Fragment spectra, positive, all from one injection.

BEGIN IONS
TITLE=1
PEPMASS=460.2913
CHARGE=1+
84.0445 47 C4H6NO+
102.0551 15 C4H8NO2+
105.0700 7 C8H9+
130.0502 100 C5H8NO3+
131.0536 7
135.1171 7 C10H15+
148.0607 71 C5H10NO4+
258.0039 7
271.0880 8
277.2163 12 C18H29O2+ (loss of C5H13NO6)
407.9414 7
END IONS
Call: C23H42NO8+; most likely C23H41NO8 as [M+H]+. No structure assigned. Confidence 0.92. tR 211 s.

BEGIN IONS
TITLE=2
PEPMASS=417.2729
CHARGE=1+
57.0704 9 C4H9+
71.0859 8 C5H11+
80.9479 9
84.0446 7 C4H6NO+
90.9767 15
101.0597 9 C5H9O2+
105.0822 6
111.0445 10 C6H7O2+
129.0549 26 C6H9O3+
147.0654 17 C6H11O4+
147.9561 7
148.0607 16 C5H10NO4+
201.1129 15 C10H17O4+
255.1959 9 C15H27O3+ (loss of C7H11N2NaO)
337.9575 8
371.7212 7
417.2727 100 precursor
END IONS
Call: The ion is C22H38N2NaO4+. Another ion of the same compound would help confirm this. Confidence 0.95. tR 230 s.

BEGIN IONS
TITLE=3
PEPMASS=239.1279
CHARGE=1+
58.0656 6
59.0496 62 C3H7O+ (loss of C10H12O3)
89.0597 29 C4H9O2+ (loss of C9H10O2)
90.9766 10
93.9941 5
96.0808 6
100.1120 15
105.0336 100 C7H5O+ (loss of C6H14O3)
123.0801 8 C8H11O+ (loss of C5H8O3)
126.1277 9
133.0864 16 C6H13O3+ (loss of C7H6O)
146.0603 10
147.0680 8
147.0803 5 C10H11O+ (loss of C3H8O3)
163.0754 72 C10H11O2+ (loss of C3H8O2)
164.0794 10
193.8809 5
195.1234 8
198.2224 6
210.2309 7
213.0846 5
233.1528 5
END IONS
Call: C13H19O4+; most likely C13H18O4 as [M+H]+. No structure assigned. Confidence 0.93. tR 232 s.
Ranked candidates for C13H18O4 [M+H]+: 2-[2-(2-methoxyethoxy)ethoxy]-1-phenylethanone, COCCOCCOCC(=O)c1ccccc1 0.14; 1-(2-hydroxypropoxy)propan-2-yl benzoate, CC(O)COCC(C)OC(=O)c1ccccc1 0.09; other 0.77

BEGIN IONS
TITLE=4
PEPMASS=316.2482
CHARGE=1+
60.0812 15 C3H10N+
85.0285 100 C4H5O2+
86.0318 4
95.0855 3 C7H11+
257.1747 9 C14H25O4+ (loss of C3H9N)
316.2482 36 precursor
END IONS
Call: [M+H]+ of CAR 10:0, C17H33NO4; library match, given at the level the spectrum supports. tR 239 s.

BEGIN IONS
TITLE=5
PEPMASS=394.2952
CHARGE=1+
60.0813 27 C3H10N+
62.9624 4
67.0546 12 C5H7+
69.0703 6 C5H9+
69.9682 5
80.9480 16
81.0700 15 C6H9+
85.0285 100 C4H5O2+
95.0855 14 C7H11+
109.1013 8 C8H13+
112.9691 5
114.8424 4
121.1009 6 C9H13+
151.1318 4
154.9703 4
359.2168 11
394.2951 46 precursor
END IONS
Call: The ion is C23H40NO4+. Class: Fatty Acyls. Confidence 1.00. tR 275 s.

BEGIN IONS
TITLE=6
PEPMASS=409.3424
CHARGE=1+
80.9479 4
84.0809 100 C5H10N+
85.0841 5
90.9766 6
130.0866 12 C6H12NO2+
147.1131 5 C6H15N2O2+
346.3094 5 C23H40NO+ (loss of CH5NO2)
409.3425 11 precursor
END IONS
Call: Level 3: related to the [M+H]+ ion of Lys-C18:0, CCCCCCCCCCCCCCCCCC(=O)NC(CCCCN)C(=O)O, with -H4 (-4.0313 Da). Ion C24H45N2O3+, neutral C24H44N2O3. Reads as four fewer hydrogens (two more double bonds or rings). Treat the relationship as a lead only. tR 295 s.

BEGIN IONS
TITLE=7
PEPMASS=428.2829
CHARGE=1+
56.0500 33 C3H6N+
74.0239 55 C2H4NO2+
75.0267 24
80.9480 7
82.8953 6
89.0118 6
90.9768 8
95.9343 7
103.0484 8
137.0092 7
139.9351 7
149.0272 14 C5H9O3S+
166.0534 100 C5H12NO3S+
257.8268 6
281.7681 8
318.2804 12 C21H36NO+ (loss of C2H6O3S)
364.2845 58 C22H38NO3+ (loss of CH4OS)
365.2888 12
378.3411 9
END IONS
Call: C23H42NO4S+; most likely C23H41NO4S as [M+H]+. No structure assigned. Confidence 0.95. tR 330 s.

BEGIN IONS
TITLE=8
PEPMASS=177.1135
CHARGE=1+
54.0343 5 C3H4N+ (loss of C6H9N3)
68.0498 9 C4H6N+ (loss of C5H7N3)
81.0449 7 C4H5N2+ (loss of C5H8N2)
82.0527 17
93.0448 6 C5H5N2+ (loss of C4H8N2)
94.0526 18 C5H6N2+•
95.0604 25 C5H7N2+ (loss of C4H6N2)
97.0761 12 C5H9N2+ (loss of C4H4N2)
108.0683 6
109.0761 7 C6H9N2+ (loss of C3H4N2)
110.0714 8 C5H8N3+ (loss of C4H5N)
120.0558 7 C6H6N3+ (loss of C3H7N)
122.0714 13 C6H8N3+ (loss of C3H5N)
134.0715 47 C7H8N3+ (loss of C2H5N)
135.0793 100 C7H9N3+•
136.0828 12
136.0875 31 C7H10N3+ (loss of C2H3N)
137.0825 32 C6H9N4+ (loss of C3H4)
153.0898 7
161.0822 16 C8H9N4+ (loss of CH4)
175.0980 8
177.1147 21 precursor
END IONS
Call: The ion is C9H13N4+. Another ion of the same compound would help confirm this. Confidence 0.92. tR 479 s.

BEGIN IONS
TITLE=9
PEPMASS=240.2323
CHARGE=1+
55.0548 17 C4H7+ (loss of C11H23NO)
57.0704 12 C4H9+ (loss of C11H21NO)
60.0448 26 C2H6NO+ (loss of C13H24)
69.0702 55 C5H9+ (loss of C10H21NO)
71.0858 7 C5H11+ (loss of C10H19NO)
83.0856 32 C6H11+ (loss of C9H19NO)
85.1013 12 C6H13+ (loss of C9H17NO)
89.0598 6
97.1013 33 C7H13+ (loss of C8H17NO)
100.1121 16 C6H14N+ (loss of C9H16O)
111.1170 31 C8H15+ (loss of C7H15NO)
125.1328 11 C9H17+ (loss of C6H13NO)
159.0665 13
167.1544 6
181.1955 9 C13H25+ (loss of C2H5NO)
185.0836 10
198.2220 53 C13H28N+ (loss of C2H2O)
199.0864 6
200.0933 14
201.1017 7
225.1020 10
240.2322 100 precursor
END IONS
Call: The ion is C15H30NO+. Confidence 1.00. tR 492 s.

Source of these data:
Organism: Mus musculus
MS platform: Q Exactive
Study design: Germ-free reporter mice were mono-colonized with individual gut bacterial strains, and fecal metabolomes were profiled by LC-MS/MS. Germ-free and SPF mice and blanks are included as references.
Treatment: mono-colonized with Bifidobacterium adolescentis
Material: feces
Study: Mono-Colonized GF Reporter Mice
Keywords: Germ-free, Mouse
